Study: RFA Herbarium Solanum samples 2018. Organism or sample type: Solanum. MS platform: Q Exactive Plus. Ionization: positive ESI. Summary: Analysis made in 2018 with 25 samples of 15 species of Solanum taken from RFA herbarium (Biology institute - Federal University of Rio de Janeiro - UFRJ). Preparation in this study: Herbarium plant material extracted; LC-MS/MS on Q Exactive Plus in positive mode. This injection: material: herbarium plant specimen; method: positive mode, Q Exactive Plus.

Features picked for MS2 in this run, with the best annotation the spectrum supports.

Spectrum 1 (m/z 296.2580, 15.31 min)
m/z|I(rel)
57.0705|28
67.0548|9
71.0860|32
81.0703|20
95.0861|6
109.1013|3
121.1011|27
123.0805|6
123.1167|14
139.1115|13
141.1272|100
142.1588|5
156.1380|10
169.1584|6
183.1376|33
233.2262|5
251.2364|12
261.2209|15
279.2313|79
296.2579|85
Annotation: Ion formula C18H34NO2+; adduct and structure open.
Annotated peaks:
  57.0705 C4H9+
  67.0548 C5H7+
  71.0860 C5H11+
  81.0703 C6H9+
  95.0861 C7H11+
  121.1011 C9H13+ loss of C9H21NO2
  123.0805 C8H11O+ loss of C10H23NO
  123.1167 C9H15+ loss of C9H19NO2
  139.1115 C9H15O+ loss of C9H19NO
  141.1272 C9H17O+ loss of C9H17NO
  156.1380 C9H18NO+ loss of C9H16O
  169.1584 C11H21O+ loss of C7H13NO
  183.1376 C11H19O2+ loss of C7H15N
  233.2262 C17H29+ loss of CH5NO2
  251.2364 C17H31O+ loss of CH3NO
  261.2209 C18H29O+ loss of H2O + NH3
  279.2313 C18H31O2+ loss of NH3
  296.2579 C18H34NO2+ (precursor)

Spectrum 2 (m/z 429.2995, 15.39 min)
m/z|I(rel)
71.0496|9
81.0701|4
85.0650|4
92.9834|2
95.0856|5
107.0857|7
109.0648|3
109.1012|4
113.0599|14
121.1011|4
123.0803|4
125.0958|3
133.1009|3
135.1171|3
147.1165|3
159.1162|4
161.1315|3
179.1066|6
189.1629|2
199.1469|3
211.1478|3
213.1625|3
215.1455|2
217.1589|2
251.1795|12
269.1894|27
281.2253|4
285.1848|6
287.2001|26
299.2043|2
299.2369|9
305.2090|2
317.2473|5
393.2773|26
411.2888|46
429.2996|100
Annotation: Ion formula C27H41O4+; adduct and structure open. Likely class: Steroids and steroid derivatives.
Annotated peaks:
  71.0496 C4H7O+
  81.0701 C6H9+
  85.0650 C5H9O+
  95.0856 C7H11+
  107.0857 C8H11+
  109.0648 C7H9O+
  109.1012 C8H13+
  113.0599 C6H9O2+
  121.1011 C9H13+
  123.0803 C8H11O+
  125.0958 C8H13O+
  133.1009 C10H13+
  135.1171 C10H15+
  147.1165 C11H15+
  159.1162 C12H15+
  161.1315 C12H17+
  179.1066 C11H15O2+
  189.1629 C14H21+
  211.1478 C16H19+
  217.1589 C15H21O+
  251.1795 C19H23+ loss of C8H18O4
  269.1894 C19H25O+ loss of C8H16O3
  281.2253 C21H29+ loss of C6H12O4
  285.1848 C19H25O2+ loss of C8H16O2
  287.2001 C19H27O2+ loss of C8H14O2
  299.2369 C21H31O+ loss of C6H10O3
  317.2473 C21H33O2+ loss of C6H8O2
  393.2773 C27H37O2+ loss of 2 H2O
  411.2888 C27H39O3+ loss of H2O
  429.2996 C27H41O4+ (precursor)

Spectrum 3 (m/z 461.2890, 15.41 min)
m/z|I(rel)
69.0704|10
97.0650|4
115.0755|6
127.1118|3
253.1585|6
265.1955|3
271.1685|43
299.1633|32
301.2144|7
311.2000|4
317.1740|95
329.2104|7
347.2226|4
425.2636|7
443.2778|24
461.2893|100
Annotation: Ion formula C27H41O6+; adduct and structure open.
Annotated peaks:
  69.0704 C5H9+
  97.0650 C6H9O+
  115.0755 C6H11O2+
  253.1585 C18H21O+
  271.1685 C18H23O2+ loss of C9H18O4
  299.1633 C19H23O3+ loss of C8H18O3
  317.1740 C19H25O4+ loss of C8H16O2
  329.2104 C21H29O3+ loss of C6H12O3
  443.2778 C27H39O5+ loss of H2O
  461.2893 C27H41O6+ (precursor)

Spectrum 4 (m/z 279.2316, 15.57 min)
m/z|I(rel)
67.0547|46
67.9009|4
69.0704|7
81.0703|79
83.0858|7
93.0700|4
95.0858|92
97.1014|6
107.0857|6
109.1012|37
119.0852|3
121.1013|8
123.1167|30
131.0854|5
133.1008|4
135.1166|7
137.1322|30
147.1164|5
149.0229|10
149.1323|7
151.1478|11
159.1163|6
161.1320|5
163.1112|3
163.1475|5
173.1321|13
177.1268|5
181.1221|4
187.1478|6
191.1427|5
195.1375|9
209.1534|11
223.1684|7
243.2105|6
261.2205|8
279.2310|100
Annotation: Ion formula C18H31O2+; adduct and structure open. Likely class: Fatty Acyls.
Annotated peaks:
  67.0547 C5H7+
  69.0704 C5H9+
  81.0703 C6H9+ loss of C12H22O2
  83.0858 C6H11+ loss of C12H20O2
  93.0700 C7H9+ loss of C11H22O2
  95.0858 C7H11+ loss of C11H20O2
  97.1014 C7H13+ loss of C11H18O2
  107.0857 C8H11+ loss of C10H20O2
  109.1012 C8H13+ loss of C10H18O2
  121.1013 C9H13+ loss of C9H18O2
  123.1167 C9H15+ loss of C9H16O2
  131.0854 C10H11+ loss of C8H20O2
  135.1166 C10H15+ loss of C8H16O2
  137.1322 C10H17+ loss of C8H14O2
  147.1164 C11H15+ loss of C7H16O2
  149.1323 C11H17+ loss of C7H14O2
  151.1478 C11H19+ loss of C7H12O2
  161.1320 C12H17+ loss of C6H14O2
  163.1475 C12H19+ loss of C6H12O2
  177.1268 C12H17O+ loss of C6H14O
  191.1427 C13H19O+ loss of C5H12O
  195.1375 C12H19O2+ loss of C6H12
  209.1534 C13H21O2+ loss of C5H10
  223.1684 C14H23O2+ loss of C4H8
  243.2105 C18H27+ loss of 2 H2O
  261.2205 C18H29O+ loss of H2O
  279.2310 C18H31O2+ (precursor)

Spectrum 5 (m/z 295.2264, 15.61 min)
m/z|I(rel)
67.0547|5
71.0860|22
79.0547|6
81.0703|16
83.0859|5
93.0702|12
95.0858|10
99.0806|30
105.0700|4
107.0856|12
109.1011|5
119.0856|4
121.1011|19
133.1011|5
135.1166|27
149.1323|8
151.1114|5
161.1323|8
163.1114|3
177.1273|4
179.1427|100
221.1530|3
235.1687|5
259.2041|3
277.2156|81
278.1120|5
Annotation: C18H31O3+; most likely C18H30O3 as [M+H]+. No structure assigned.
Annotated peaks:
  67.0547 C5H7+
  71.0860 C5H11+
  79.0547 C6H7+
  81.0703 C6H9+
  83.0859 C6H11+
  93.0702 C7H9+
  95.0858 C7H11+
  99.0806 C6H11O+ loss of C12H20O2
  105.0700 C8H9+ loss of C10H22O3
  107.0856 C8H11+ loss of C10H20O3
  109.1011 C8H13+ loss of C10H18O3
  121.1011 C9H13+ loss of C9H18O3
  133.1011 C10H13+ loss of C8H18O3
  135.1166 C10H15+ loss of C8H16O3
  149.1323 C11H17+ loss of C7H14O3
  151.1114 C10H15O+ loss of C8H16O2
  161.1323 C12H17+ loss of C6H14O3
  179.1427 C12H19O+ loss of C6H12O2
  235.1687 C15H23O2+ loss of C3H8O
  277.2156 C18H29O2+ loss of H2O

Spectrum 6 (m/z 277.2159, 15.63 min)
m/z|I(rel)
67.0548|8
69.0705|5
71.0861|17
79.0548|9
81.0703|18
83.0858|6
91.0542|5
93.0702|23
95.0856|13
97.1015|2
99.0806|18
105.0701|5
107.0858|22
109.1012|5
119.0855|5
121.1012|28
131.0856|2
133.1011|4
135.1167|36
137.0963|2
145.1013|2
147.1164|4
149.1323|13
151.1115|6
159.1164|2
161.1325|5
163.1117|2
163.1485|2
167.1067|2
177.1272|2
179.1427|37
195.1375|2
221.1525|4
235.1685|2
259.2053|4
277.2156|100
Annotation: Ion formula C18H29O2+; adduct and structure open.
Annotated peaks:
  67.0548 C5H7+
  69.0705 C5H9+
  71.0861 C5H11+
  79.0548 C6H7+ loss of C12H22O2
  81.0703 C6H9+ loss of C12H20O2
  83.0858 C6H11+ loss of C12H18O2
  91.0542 C7H7+ loss of C11H22O2
  93.0702 C7H9+ loss of C11H20O2
  95.0856 C7H11+ loss of C11H18O2
  97.1015 C7H13+ loss of C11H16O2
  99.0806 C6H11O+ loss of C12H18O
  105.0701 C8H9+ loss of C10H20O2
  107.0858 C8H11+ loss of C10H18O2
  109.1012 C8H13+ loss of C10H16O2
  119.0855 C9H11+ loss of C9H18O2
  121.1012 C9H13+ loss of C9H16O2
  131.0856 C10H11+ loss of C8H18O2
  133.1011 C10H13+ loss of C8H16O2
  135.1167 C10H15+ loss of C8H14O2
  137.0963 C9H13O+ loss of C9H16O
  145.1013 C11H13+ loss of C7H16O2
  147.1164 C11H15+ loss of C7H14O2
  149.1323 C11H17+ loss of C7H12O2
  151.1115 C10H15O+ loss of C8H14O
  159.1164 C12H15+ loss of C6H14O2
  161.1325 C12H17+ loss of C6H12O2
  163.1117 C11H15O+ loss of C7H14O
  163.1485 C12H19+ loss of C6H10O2
  167.1067 C10H15O2+ loss of C8H14
  177.1272 C12H17O+ loss of C6H12O
  179.1427 C12H19O+ loss of C6H10O
  195.1375 C12H19O2+ loss of C6H10
  221.1525 C14H21O2+ loss of C4H8
  235.1685 C15H23O2+ loss of C3H6
  259.2053 C18H27O+ loss of H2O
  277.2156 C18H29O2+ (precursor)

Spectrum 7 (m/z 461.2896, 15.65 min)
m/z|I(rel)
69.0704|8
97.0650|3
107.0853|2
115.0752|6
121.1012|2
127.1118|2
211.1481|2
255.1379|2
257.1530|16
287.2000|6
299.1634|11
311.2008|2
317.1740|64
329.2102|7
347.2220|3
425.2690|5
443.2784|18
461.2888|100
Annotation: Ion formula C27H41O6+; adduct and structure open.
Annotated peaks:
  69.0704 C5H9+
  97.0650 C6H9O+
  115.0752 C6H11O2+
  257.1530 C17H21O2+
  287.2000 C19H27O2+ loss of C8H14O4
  299.1634 C19H23O3+ loss of C8H18O3
  317.1740 C19H25O4+ loss of C8H16O2
  329.2102 C21H29O3+ loss of C6H12O3
  347.2220 C21H31O4+ loss of C6H10O2
  425.2690 C27H37O4+ loss of 2 H2O
  443.2784 C27H39O5+ loss of H2O
  461.2888 C27H41O6+ (precursor)

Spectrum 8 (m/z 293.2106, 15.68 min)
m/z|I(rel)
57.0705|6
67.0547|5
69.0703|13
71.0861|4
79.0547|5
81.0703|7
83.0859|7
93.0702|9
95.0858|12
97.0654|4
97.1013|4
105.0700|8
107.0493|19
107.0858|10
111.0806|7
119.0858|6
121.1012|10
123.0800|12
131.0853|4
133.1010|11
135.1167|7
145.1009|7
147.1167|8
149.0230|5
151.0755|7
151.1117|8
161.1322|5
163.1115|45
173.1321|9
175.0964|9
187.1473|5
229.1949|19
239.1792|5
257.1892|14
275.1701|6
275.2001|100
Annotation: Ion formula C18H29O3+; adduct and structure open.
Annotated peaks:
  57.0705 C4H9+
  67.0547 C5H7+
  69.0703 C5H9+
  71.0861 C5H11+
  79.0547 C6H7+
  81.0703 C6H9+
  83.0859 C6H11+
  93.0702 C7H9+
  95.0858 C7H11+ loss of C11H18O3
  97.0654 C6H9O+ loss of C12H20O2
  105.0700 C8H9+ loss of C10H20O3
  107.0493 C7H7O+ loss of C11H22O2
  107.0858 C8H11+ loss of C10H18O3
  111.0806 C7H11O+ loss of C11H18O2
  119.0858 C9H11+ loss of C9H18O3
  121.1012 C9H13+ loss of C9H16O3
  123.0800 C8H11O+ loss of C10H18O2
  131.0853 C10H11+ loss of C8H18O3
  133.1010 C10H13+ loss of C8H16O3
  135.1167 C10H15+ loss of C8H14O3
  145.1009 C11H13+ loss of C7H16O3
  147.1167 C11H15+ loss of C7H14O3
  151.0755 C9H11O2+ loss of C9H18O
  151.1117 C10H15O+ loss of C8H14O2
  161.1322 C12H17+ loss of C6H12O3
  163.1115 C11H15O+ loss of C7H14O2
  173.1321 C13H17+ loss of C5H12O3
  187.1473 C14H19+ loss of C4H10O3
  229.1949 C17H25+ loss of CH2O2 + H2O
  239.1792 C18H23+ loss of 3 H2O
  257.1892 C18H25O+ loss of 2 H2O
  275.2001 C18H27O2+ loss of H2O

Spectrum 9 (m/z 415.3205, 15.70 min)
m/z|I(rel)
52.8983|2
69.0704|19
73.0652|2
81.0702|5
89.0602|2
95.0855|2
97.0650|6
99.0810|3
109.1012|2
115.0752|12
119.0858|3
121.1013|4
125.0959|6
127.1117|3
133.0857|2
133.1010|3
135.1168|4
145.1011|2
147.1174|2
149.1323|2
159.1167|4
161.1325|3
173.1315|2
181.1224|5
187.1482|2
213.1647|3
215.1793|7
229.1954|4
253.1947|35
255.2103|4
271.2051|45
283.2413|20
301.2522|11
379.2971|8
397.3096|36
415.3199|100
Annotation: Ion formula C27H43O3+; adduct and structure open.
Annotated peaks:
  69.0704 C5H9+
  73.0652 C4H9O+
  81.0702 C6H9+
  95.0855 C7H11+
  97.0650 C6H9O+
  99.0810 C6H11O+
  109.1012 C8H13+
  115.0752 C6H11O2+
  119.0858 C9H11+
  121.1013 C9H13+
  125.0959 C8H13O+
  127.1117 C8H15O+
  133.1010 C10H13+
  135.1168 C10H15+
  145.1011 C11H13+
  147.1174 C11H15+
  149.1323 C11H17+
  159.1167 C12H15+
  161.1325 C12H17+
  173.1315 C13H17+
  181.1224 C11H17O2+
  187.1482 C14H19+
  215.1793 C16H23+
  229.1954 C17H25+ loss of C10H18O3
  253.1947 C19H25+ loss of C8H18O3
  255.2103 C19H27+ loss of C8H16O3
  271.2051 C19H27O+ loss of C8H16O2
  283.2413 C21H31+ loss of C6H12O3
  301.2522 C21H33O+ loss of C6H10O2
  397.3096 C27H41O2+ loss of H2O
  415.3199 C27H43O3+ (precursor)

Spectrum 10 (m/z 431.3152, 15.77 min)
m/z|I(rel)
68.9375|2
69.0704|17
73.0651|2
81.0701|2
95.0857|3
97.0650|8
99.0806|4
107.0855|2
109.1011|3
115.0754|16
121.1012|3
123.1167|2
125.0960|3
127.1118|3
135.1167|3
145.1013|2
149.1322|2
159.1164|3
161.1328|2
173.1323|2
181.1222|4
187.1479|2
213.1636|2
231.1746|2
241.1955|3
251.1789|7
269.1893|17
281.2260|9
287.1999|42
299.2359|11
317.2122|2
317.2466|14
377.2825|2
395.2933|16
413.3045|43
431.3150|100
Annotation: Ion formula C27H43O4+; adduct and structure open.
Annotated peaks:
  69.0704 C5H9+
  73.0651 C4H9O+
  81.0701 C6H9+
  95.0857 C7H11+
  97.0650 C6H9O+
  99.0806 C6H11O+
  109.1011 C8H13+
  115.0754 C6H11O2+
  121.1012 C9H13+
  125.0960 C8H13O+
  127.1118 C8H15O+
  135.1167 C10H15+
  145.1013 C11H13+
  149.1322 C11H17+
  159.1164 C12H15+
  161.1328 C12H17+
  173.1323 C13H17+
  181.1222 C11H17O2+
  187.1479 C14H19+
  231.1746 C16H23O+
  241.1955 C18H25+ loss of C9H18O4
  269.1893 C19H25O+ loss of C8H18O3
  281.2260 C21H29+ loss of C6H14O4
  287.1999 C19H27O2+ loss of C8H16O2
  299.2359 C21H31O+ loss of C6H12O3
  317.2466 C21H33O2+ loss of C6H10O2
  377.2825 C27H37O+ loss of 3 H2O
  395.2933 C27H39O2+ loss of 2 H2O
  413.3045 C27H41O3+ loss of H2O
  431.3150 C27H43O4+ (precursor)

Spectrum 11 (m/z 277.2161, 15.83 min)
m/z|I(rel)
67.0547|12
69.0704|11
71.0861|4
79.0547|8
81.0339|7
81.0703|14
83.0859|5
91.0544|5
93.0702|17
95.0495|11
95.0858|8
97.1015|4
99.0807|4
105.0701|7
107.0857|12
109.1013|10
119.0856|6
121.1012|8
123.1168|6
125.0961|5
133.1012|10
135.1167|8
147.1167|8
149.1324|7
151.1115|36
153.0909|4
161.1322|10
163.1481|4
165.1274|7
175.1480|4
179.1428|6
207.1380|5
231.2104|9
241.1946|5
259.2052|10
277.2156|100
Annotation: Ion formula C18H29O2+; adduct and structure open.
Annotated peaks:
  67.0547 C5H7+
  69.0704 C5H9+
  71.0861 C5H11+
  79.0547 C6H7+ loss of C12H22O2
  81.0339 C5H5O+ loss of C13H24O
  81.0703 C6H9+ loss of C12H20O2
  83.0859 C6H11+ loss of C12H18O2
  91.0544 C7H7+ loss of C11H22O2
  93.0702 C7H9+ loss of C11H20O2
  95.0495 C6H7O+ loss of C12H22O
  95.0858 C7H11+ loss of C11H18O2
  97.1015 C7H13+ loss of C11H16O2
  99.0807 C6H11O+ loss of C12H18O
  105.0701 C8H9+ loss of C10H20O2
  107.0857 C8H11+ loss of C10H18O2
  109.1013 C8H13+ loss of C10H16O2
  119.0856 C9H11+ loss of C9H18O2
  121.1012 C9H13+ loss of C9H16O2
  123.1168 C9H15+ loss of C9H14O2
  125.0961 C8H13O+ loss of C10H16O
  133.1012 C10H13+ loss of C8H16O2
  135.1167 C10H15+ loss of C8H14O2
  147.1167 C11H15+ loss of C7H14O2
  149.1324 C11H17+ loss of C7H12O2
  151.1115 C10H15O+ loss of C8H14O
  153.0909 C9H13O2+ loss of C9H16
  161.1322 C12H17+ loss of C6H12O2
  163.1481 C12H19+ loss of C6H10O2
  165.1274 C11H17O+ loss of C7H12O
  175.1480 C13H19+ loss of C5H10O2
  179.1428 C12H19O+ loss of C6H10O
  207.1380 C13H19O2+ loss of C5H10
  231.2104 C17H27+ loss of CH2O2
  241.1946 C18H25+ loss of 2 H2O
  259.2052 C18H27O+ loss of H2O
  277.2156 C18H29O2+ (precursor)

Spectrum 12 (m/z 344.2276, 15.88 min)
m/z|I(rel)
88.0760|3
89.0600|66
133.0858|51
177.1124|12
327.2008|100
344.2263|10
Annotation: C14H30O8, seen as [M+NH4]+; assigned to heptaethylene glycol, OCCOCCOCCOCCOCCOCCOCCO.
Candidates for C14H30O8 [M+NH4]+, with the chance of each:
  heptaethylene glycol, OCCOCCOCCOCCOCCOCCOCCO 94%
  not listed 6%
Annotated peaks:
  89.0600 C4H9O2+ (piece *CCOCCO)
  133.0858 C6H13O3+ (piece *CCOCCOCCO)
  177.1124 C8H17O4+ (piece *CCOCCOCCOCCO)
  327.2008 C14H31O8+ loss of NH3
  344.2263 C14H34NO8+ (precursor)
